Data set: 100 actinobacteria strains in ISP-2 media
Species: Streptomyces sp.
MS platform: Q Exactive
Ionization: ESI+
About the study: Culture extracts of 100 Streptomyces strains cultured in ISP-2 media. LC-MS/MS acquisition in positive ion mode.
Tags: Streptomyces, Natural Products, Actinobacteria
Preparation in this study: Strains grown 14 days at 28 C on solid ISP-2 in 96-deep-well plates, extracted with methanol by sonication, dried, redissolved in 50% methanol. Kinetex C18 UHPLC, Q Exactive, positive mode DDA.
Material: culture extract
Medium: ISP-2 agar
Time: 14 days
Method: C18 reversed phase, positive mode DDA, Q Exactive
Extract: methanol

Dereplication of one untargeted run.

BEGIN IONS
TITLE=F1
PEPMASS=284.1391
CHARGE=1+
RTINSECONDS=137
114.0549 2
126.0913 1
132.1018 2
144.0807 1
170.0599 3
197.1283 4
221.1074 2
223.1229 3
225.1596 15
237.1021 8 C15H13N2O+
242.1862 12
243.1338 2
249.1021 32 C16H13N2O+
250.1056 3
266.1286 8 C16H16N3O+
267.1126 100 C16H15N2O2+
268.1161 10
284.1391 70 C16H18N3O2+ (precursor)
END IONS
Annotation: The ion is C16H18N3O2+. Estimated probability 0.97.

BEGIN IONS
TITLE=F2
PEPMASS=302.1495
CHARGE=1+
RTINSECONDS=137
114.0549 18
116.0705 21
130.0650 12
132.0806 18 C9H10N+
144.0806 18 C10H10N+
159.0916 90 C10H11N2+
160.0948 5
170.0599 30 C11H8NO+
171.0762 9
172.0754 8
239.1176 4
240.1381 4
257.1281 11 C15H17N2O2+
283.1076 11
284.1114 4
285.1230 100 C16H17N2O3+
286.1265 8
302.1498 7 C16H20N3O3+ (precursor)
END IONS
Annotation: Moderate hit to trp-pro, [nH]1cc(CC(N)C(=O)N2CCCC2C(=O)O)c2ccccc12; C16H19N3O3 as [M+H]+. The formula is firmer than the structure. Belongs to Carboxylic acids and derivatives.

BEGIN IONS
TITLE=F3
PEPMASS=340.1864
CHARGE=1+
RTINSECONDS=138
116.0705 1
120.0807 2
129.1022 1
132.1019 74 C6H14NO2+
133.1050 3
181.0970 100 C9H13N2O2+
182.1004 6
209.0920 89 C10H13N2O3+
210.0954 5
229.1546 9 C11H21N2O3+
294.1805 1
322.1761 4
340.1875 1 C16H26N3O5+ (precursor)
END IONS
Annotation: C16H26N3O5+; most likely C16H25N3O5 as [M+H]+. No structure assigned. Estimated probability 0.93.
Structure candidates for C16H25N3O5 [M+H]+, most likely first: CCC(C)C(NC(=O)C1CCCN1C(=O)C1CCC(=O)N1)C(=O)O (in silico) (0.07); CC(C)CC(NC(=O)C1CCCN1C(=O)C1CCC(=O)N1)C(=O)O (in silico) (0.04); not listed (0.89)

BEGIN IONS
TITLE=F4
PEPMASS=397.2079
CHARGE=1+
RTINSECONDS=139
115.0866 2
116.0706 2
141.0658 2
169.0607 5 C7H9N2O3+
183.0764 6 C8H11N2O3+
183.1128 2
183.1491 54 C10H19N2O+
184.1525 3
229.1546 100 C11H21N2O3+
230.1582 7
238.1185 8 C11H16N3O3+
266.1134 76 C12H16N3O4+
267.1171 6
283.1402 2
351.2025 55 C17H27N4O4+
352.2057 7
379.1969 2
397.2082 2 C18H29N4O6+ (precursor)
END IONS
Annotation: C18H29N4O6+; most likely C18H28N4O6 as [M+H]+. No structure assigned. Class: Polypeptides. Estimated probability 0.96.
Structure candidates for C18H28N4O6 [M+H]+, most likely first: CCC(C)C(NC(=O)C1CCCN1C(=O)CNC(=O)C1CCC(=O)N1)C(=O)O (in silico) (0.18); CC(C)CC(NC(=O)C1CCCN1C(=O)CNC(=O)C1CCC(=O)N1)C(=O)O (in silico) (0.05); not listed (0.77)

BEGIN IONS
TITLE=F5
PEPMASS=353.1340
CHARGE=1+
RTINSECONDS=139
130.0651 17 C9H8N+
132.0808 7 C9H10N+
146.0600 9 C9H8NO+
148.0603 27 C5H10NO4+
150.0550 6 C8H8NO2+
159.0917 72 C10H11N2+
187.0865 14 C11H11N2O+
188.0705 100 C11H10NO2+
189.0737 7
205.0971 19 C11H13N2O2+
207.1128 17 C11H15N2O2+
225.0868 6 C10H13N2O4+
281.1281 9
289.1182 14 C15H17N2O4+
307.1287 57 C15H19N2O5+
308.1322 6
317.1131 10 C16H17N2O5+
335.1236 15 C16H19N2O6+
END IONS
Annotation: C16H21N2O7+; most likely C16H20N2O7 as [M+H]+. No structure assigned. Class: Carboxylic acids and derivatives. Estimated probability 0.99.
Structure candidates for C16H20N2O7 [M+H]+, most likely first: O=C(O)C(Cc1c[nH]c2ccccc12)NC(=O)C(O)C(O)C(O)CO (in silico) (0.10); not listed (0.90)

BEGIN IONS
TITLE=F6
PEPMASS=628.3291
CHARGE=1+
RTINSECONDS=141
110.0712 5 C5H8N3+
116.0707 8 C5H10NO2+
129.1021 10 C6H13N2O+
155.0814 17 C7H11N2O2+
186.1238 10 C8H16N3O2+
187.0710 6 C7H11N2O4+
197.1285 5 C10H17N2O2+
229.1543 6 C11H21N2O3+
243.1338 21 C11H19N2O4+
256.1289 5 C11H18N3O4+
284.1240 52
285.1259 5
302.1344 7
318.1659 6
369.2127 5
397.2074 9
415.2185 100 C18H31N4O7+
416.2219 14
END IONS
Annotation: C27H46N7O10+; most likely C27H45N7O10 as [M+H]+. No structure assigned. Estimated probability 0.96.
Structure candidates for C27H45N7O10 [M+H]+, most likely first: CCC(C)C(NC(=O)C(CCC(=O)O)NC(=O)CNC(=O)C1CCCN1C(=O)C(NC(=O)C(N)CC(N)=O)C(C)C)C(=O)O (in silico) (0.08); CC(C)CC(NC(=O)C(CCC(=O)O)NC(=O)CNC(=O)C1CCCN1C(=O)C(NC(=O)C(N)CC(N)=O)C(C)C)C(=O)O (in silico) (0.03); not listed (0.89)

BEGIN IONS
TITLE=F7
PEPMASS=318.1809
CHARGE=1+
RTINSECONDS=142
112.0756 2
120.0807 4
126.0913 8 C7H12NO+
129.1021 5 C6H13N2O+
130.0651 4 C9H8N+
144.0443 4 C9H6NO+
175.0865 2
231.1491 5 C14H19N2O+
255.0764 4
258.1600 9 C15H20N3O+
259.1440 100 C15H19N2O2+
260.1475 10
273.0868 13
276.1705 82 C15H22N3O2+
277.1741 8
290.1862 2
300.1706 3
318.1811 69 C17H24N3O3+ (precursor)
END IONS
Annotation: C17H24N3O3+; most likely C17H23N3O3 as [M+H]+. No structure assigned. Class: Carboxylic acids and derivatives. Estimated probability 0.98.
Structure candidates for C17H23N3O3 [M+H]+, most likely first: CC(=O)NCCCCC1NC(=O)C(Cc2ccccc2)NC1=O (in silico) (0.17); not listed (0.83)

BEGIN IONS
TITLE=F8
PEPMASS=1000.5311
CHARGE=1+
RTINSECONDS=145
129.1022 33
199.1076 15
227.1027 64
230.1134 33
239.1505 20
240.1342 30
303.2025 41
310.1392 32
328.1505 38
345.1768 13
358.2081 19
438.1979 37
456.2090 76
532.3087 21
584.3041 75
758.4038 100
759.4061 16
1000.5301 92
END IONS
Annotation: No annotation.

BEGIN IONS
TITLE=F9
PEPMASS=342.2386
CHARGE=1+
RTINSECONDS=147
116.0705 2
126.0549 1 C6H8NO2+
130.0650 2
132.1018 1 C6H14NO2+
183.1491 12 C10H19N2O+
211.1439 10 C11H19N2O2+
213.1232 14
229.1546 100 C11H21N2O3+
230.1582 6
342.2384 7 C17H32N3O4+ (precursor)
END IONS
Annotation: C17H31N3O4, [M+H]+: diprotin A or an isomer (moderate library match). N(C(=O)C1CCCN1C(=O)C(N)C(C)CC)C(C(=O)O)C(C)CC. Compound class: Organic acids and derivatives > Carboxylic acids and derivatives.

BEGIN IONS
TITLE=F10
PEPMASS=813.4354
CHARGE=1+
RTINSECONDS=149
183.1491 27 C10H19N2O+
199.1076 9 C9H15N2O3+
211.1440 30 C11H19N2O2+
217.1183 54 C9H17N2O4+
268.1655 7 C13H22N3O3+
294.1810 28 C15H24N3O3+
300.1551 9 C13H22N3O5+
312.1916 100
313.1952 8
318.1658 49
387.1871 8
498.2555 16
510.2919 11
528.3024 57
529.3055 9
569.3292 11
579.3134 9
597.3242 24
END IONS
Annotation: C36H61N8O13+; most likely C36H60N8O13 as [M+H]+. No structure assigned. Estimated probability 0.94.

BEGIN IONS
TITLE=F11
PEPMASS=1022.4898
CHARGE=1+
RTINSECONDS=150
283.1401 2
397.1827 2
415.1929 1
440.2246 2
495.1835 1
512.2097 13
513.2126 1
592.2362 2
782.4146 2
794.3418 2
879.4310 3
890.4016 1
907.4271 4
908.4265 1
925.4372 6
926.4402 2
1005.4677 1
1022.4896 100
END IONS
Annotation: Not annotated.

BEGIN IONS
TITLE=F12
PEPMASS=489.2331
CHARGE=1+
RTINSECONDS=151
102.0549 17 C4H8NO2+
110.0713 7 C5H8N3+
116.0706 31 C5H10NO2+
120.0807 31 C8H10N+
129.1022 23 C6H13N2O+
199.1077 11 C9H15N2O3+
209.0920 7 C10H13N2O3+
211.1439 8 C11H19N2O2+
217.1336 48 C13H17N2O+
227.1026 100 C10H15N2O4+
244.1656 13 C11H22N3O3+
245.1132 12 C10H17N2O5+
245.1282 53 C14H17N2O2+
263.1393 7 C14H19N2O3+
342.1657 21 C15H24N3O6+
346.1759 7 C18H24N3O4+
374.1710 43 C19H24N3O5+
489.2366 16 C24H33N4O7+ (precursor)
END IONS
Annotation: C24H33N4O7+; most likely C24H32N4O7 as [M+H]+. No structure assigned. Class: Polypeptides. Estimated probability 1.00.
